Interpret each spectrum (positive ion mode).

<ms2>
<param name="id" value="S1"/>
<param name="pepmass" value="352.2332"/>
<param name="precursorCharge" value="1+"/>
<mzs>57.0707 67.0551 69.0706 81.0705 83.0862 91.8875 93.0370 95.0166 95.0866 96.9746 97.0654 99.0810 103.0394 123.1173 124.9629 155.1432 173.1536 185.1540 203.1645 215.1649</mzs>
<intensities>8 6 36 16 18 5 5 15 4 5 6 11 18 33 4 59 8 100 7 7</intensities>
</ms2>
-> C16H34NO7+; most likely C16H30O7 as [M+NH4]+. No structure assigned. Estimated probability 0.96. It comes off at 5.1 min.
Peaks:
- 57.0707 C4H9+
- 67.0551 C5H7+
- 69.0706 C5H9+
- 81.0705 C6H9+
- 83.0862 C6H11+
- 95.0866 C7H11+
- 97.0654 C6H9O+
- 99.0810 C6H11O+
- 103.0394 C4H7O3+
- 123.1173 C9H15+
- 155.1432 C10H19O+ (loss of C6H15NO6)
- 173.1536 C10H21O2+ (loss of C6H13NO5)
- 185.1540 C11H21O2+ (loss of C5H13NO5)
- 203.1645 C11H23O3+ (loss of C5H11NO4)
- 215.1649 C12H23O3+ (loss of C4H11NO4)

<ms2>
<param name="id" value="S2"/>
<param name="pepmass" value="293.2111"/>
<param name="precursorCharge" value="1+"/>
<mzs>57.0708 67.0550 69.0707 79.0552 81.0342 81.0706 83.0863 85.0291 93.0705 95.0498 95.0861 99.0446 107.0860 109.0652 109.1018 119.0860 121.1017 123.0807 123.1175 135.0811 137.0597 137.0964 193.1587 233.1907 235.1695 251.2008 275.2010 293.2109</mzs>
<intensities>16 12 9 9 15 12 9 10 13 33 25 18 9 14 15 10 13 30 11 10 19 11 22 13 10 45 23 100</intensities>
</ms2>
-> The ion is C18H29O3+. Estimated probability 0.99. It comes off at 5.4 min.
Peaks:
- 57.0708 C4H9+
- 67.0550 C5H7+
- 69.0707 C5H9+
- 79.0552 C6H7+
- 81.0342 C5H5O+
- 81.0706 C6H9+
- 83.0863 C6H11+
- 85.0291 C4H5O2+
- 93.0705 C7H9+
- 95.0498 C6H7O+ (loss of C12H22O2)
- 95.0861 C7H11+ (loss of C11H18O3)
- 99.0446 C5H7O2+ (loss of C13H22O)
- 107.0860 C8H11+ (loss of C10H18O3)
- 109.0652 C7H9O+ (loss of C11H20O2)
- 109.1018 C8H13+ (loss of C10H16O3)
- 119.0860 C9H11+ (loss of C9H18O3)
- 121.1017 C9H13+ (loss of C9H16O3)
- 123.0807 C8H11O+ (loss of C10H18O2)
- 123.1175 C9H15+ (loss of C9H14O3)
- 135.0811 C9H11O+ (loss of C9H18O2)
- 137.0597 C8H9O2+ (loss of C10H20O)
- 137.0964 C9H13O+ (loss of C9H16O2)
- 193.1587 C13H21O+ (loss of C5H8O2)
- 233.1907 C16H25O+ (loss of C2H4O2)
- 235.1695 C15H23O2+ (loss of C3H6O)
- 251.2008 C16H27O2+ (loss of C2H2O)
- 275.2010 C18H27O2+ (loss of H2O)
- 293.2109 C18H29O3+ precursor

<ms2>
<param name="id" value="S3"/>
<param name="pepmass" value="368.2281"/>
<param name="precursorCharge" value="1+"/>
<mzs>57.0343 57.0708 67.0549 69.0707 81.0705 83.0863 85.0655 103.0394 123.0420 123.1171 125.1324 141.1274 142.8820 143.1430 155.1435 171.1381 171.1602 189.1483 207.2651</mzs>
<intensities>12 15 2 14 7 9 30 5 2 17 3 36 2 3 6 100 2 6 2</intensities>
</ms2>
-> C16H34NO8+; most likely C16H30O8 as [M+NH4]+. No structure assigned. Estimated probability 0.94. It comes off at 5.3 min.
Peaks:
- 57.0343 C3H5O+
- 57.0708 C4H9+
- 69.0707 C5H9+
- 81.0705 C6H9+
- 83.0863 C6H11+
- 85.0655 C5H9O+
- 103.0394 C4H7O3+
- 123.1171 C9H15+
- 141.1274 C9H17O+
- 155.1435 C10H19O+
- 171.1381 C10H19O2+ (loss of C6H15NO6)
- 189.1483 C10H21O3+ (loss of C6H13NO5)

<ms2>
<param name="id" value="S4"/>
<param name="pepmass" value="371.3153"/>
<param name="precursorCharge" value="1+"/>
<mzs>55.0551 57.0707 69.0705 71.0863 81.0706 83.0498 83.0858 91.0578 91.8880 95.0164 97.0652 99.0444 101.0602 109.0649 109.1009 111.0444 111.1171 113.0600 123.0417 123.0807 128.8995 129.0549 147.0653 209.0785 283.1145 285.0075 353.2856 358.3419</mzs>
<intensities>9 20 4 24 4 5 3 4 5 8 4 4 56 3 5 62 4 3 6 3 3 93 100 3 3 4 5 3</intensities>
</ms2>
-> Formula C22H42O4, ion [M+H]+. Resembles Di(2-ethylhexyl) adipate (C(CC)CC(CC)COC(=O)CCCCC(=O)OCC(CC)CCCC) but not peak for peak; possibly an isomer. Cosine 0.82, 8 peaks. It comes off at 5.2 min.
Peaks:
- 55.0551 C4H7+
- 57.0707 C4H9+
- 71.0863 C5H11+
- 83.0498 C5H7O+
- 101.0602 C5H9O2+
- 111.0444 C6H7O2+
- 129.0549 C6H9O3+
- 147.0653 C6H11O4+

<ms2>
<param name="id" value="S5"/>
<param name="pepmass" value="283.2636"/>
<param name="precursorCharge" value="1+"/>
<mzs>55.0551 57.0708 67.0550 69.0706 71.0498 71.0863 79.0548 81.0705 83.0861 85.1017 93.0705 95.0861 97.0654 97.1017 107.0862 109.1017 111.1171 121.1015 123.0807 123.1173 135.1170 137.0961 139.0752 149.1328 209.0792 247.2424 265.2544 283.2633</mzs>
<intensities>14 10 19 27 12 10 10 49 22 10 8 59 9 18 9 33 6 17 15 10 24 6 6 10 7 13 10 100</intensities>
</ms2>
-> C18H35O2+; most likely C18H34O2 as [M+H]+. No structure assigned. Estimated probability 0.80. It comes off at 5.1 min.
Peaks:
- 55.0551 C4H7+
- 57.0708 C4H9+
- 67.0550 C5H7+
- 69.0706 C5H9+
- 71.0498 C4H7O+
- 71.0863 C5H11+
- 79.0548 C6H7+
- 81.0705 C6H9+
- 83.0861 C6H11+
- 85.1017 C6H13+ (loss of C12H22O2)
- 93.0705 C7H9+ (loss of C11H26O2)
- 95.0861 C7H11+ (loss of C11H24O2)
- 97.0654 C6H9O+ (loss of C12H26O)
- 97.1017 C7H13+ (loss of C11H22O2)
- 107.0862 C8H11+ (loss of C10H24O2)
- 109.1017 C8H13+ (loss of C10H22O2)
- 111.1171 C8H15+ (loss of C10H20O2)
- 121.1015 C9H13+ (loss of C9H22O2)
- 123.0807 C8H11O+ (loss of C10H24O)
- 123.1173 C9H15+ (loss of C9H20O2)
- 135.1170 C10H15+ (loss of C8H20O2)
- 137.0961 C9H13O+ (loss of C9H22O)
- 149.1328 C11H17+ (loss of C7H18O2)
- 247.2424 C18H31+ (loss of 2 H2O)
- 265.2544 C18H33O+ (loss of H2O)
- 283.2633 C18H35O2+ precursor

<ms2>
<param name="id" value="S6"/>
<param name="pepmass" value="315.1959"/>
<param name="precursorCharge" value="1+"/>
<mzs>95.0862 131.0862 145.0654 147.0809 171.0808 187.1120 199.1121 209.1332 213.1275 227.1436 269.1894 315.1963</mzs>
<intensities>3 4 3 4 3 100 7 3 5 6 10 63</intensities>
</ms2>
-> Level 2: 1,4a-dimethyl-9-oxo-7-propan-2-yl-3,4,10,10a-tetrahydro-2H-phenanthrene-1-carboxylic acid | C20H26O3 | [M+H]+ | CC(C)c1ccc2c(c1)C(=O)CC1C(C)(C(=O)O)CCCC21C. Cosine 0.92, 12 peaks. It comes off at 5.2 min.
Peaks:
- 131.0862 C10H11+ (loss of C10H16O3)
- 145.0654 C10H9O+ (loss of C10H18O2)
- 147.0809 C10H11O+ (loss of C10H16O2)
- 171.0808 C12H11O+ (loss of C8H16O2)
- 187.1120 C13H15O+ (loss of C7H12O2)
- 199.1121 C14H15O+ (loss of C6H12O2)
- 209.1332 C16H17+ (loss of C4H10O3)
- 213.1275 C15H17O+ (loss of C5H10O2)
- 227.1436 C16H19O+ (loss of C4H8O2)
- 315.1963 C20H27O3+ precursor

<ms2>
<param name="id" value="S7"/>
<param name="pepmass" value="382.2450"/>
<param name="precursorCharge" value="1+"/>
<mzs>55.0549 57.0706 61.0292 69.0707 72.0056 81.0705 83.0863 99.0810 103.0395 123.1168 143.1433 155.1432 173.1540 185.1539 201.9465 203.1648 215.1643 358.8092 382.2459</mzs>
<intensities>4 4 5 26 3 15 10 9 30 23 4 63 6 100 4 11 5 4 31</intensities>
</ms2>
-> C17H36NO8+; most likely C17H32O8 as [M+NH4]+. No structure assigned. Estimated probability 0.95. It comes off at 5.4 min.
Peaks:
- 61.0292 C2H5O2+
- 69.0707 C5H9+
- 81.0705 C6H9+
- 83.0863 C6H11+
- 99.0810 C6H11O+
- 103.0395 C4H7O3+
- 123.1168 C9H15+
- 143.1433 C9H19O+
- 155.1432 C10H19O+
- 173.1540 C10H21O2+
- 185.1539 C11H21O2+ (loss of C6H15NO6)
- 203.1648 C11H23O3+ (loss of C6H13NO5)
- 215.1643 C12H23O3+ (loss of C5H13NO5)
- 382.2459 C17H36NO8+ precursor

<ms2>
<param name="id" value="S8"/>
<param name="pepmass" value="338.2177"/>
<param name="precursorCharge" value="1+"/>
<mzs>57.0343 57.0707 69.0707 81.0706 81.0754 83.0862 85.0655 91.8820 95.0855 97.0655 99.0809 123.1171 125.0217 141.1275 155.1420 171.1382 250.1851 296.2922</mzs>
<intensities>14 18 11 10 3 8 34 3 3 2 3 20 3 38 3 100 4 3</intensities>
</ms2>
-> C15H32NO7+; most likely C15H28O7 as [M+NH4]+. No structure assigned. Estimated probability 0.97. It comes off at 5.1 min.
Peaks:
- 57.0343 C3H5O+
- 57.0707 C4H9+
- 69.0707 C5H9+
- 81.0706 C6H9+
- 83.0862 C6H11+
- 85.0655 C5H9O+
- 123.1171 C9H15+
- 141.1275 C9H17O+ (loss of C6H15NO6)
- 171.1382 C10H19O2+ (loss of C5H13NO5)

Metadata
Study organism: Homo sapiens
Instrument: Q Exactive
Study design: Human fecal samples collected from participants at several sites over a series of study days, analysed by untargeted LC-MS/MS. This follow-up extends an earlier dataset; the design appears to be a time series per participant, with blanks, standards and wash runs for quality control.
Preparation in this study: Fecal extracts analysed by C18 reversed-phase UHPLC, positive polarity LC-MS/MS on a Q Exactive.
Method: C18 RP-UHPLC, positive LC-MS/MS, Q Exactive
Project: SEED - Hyperbaric Follow-Up Nov 2020
Accession: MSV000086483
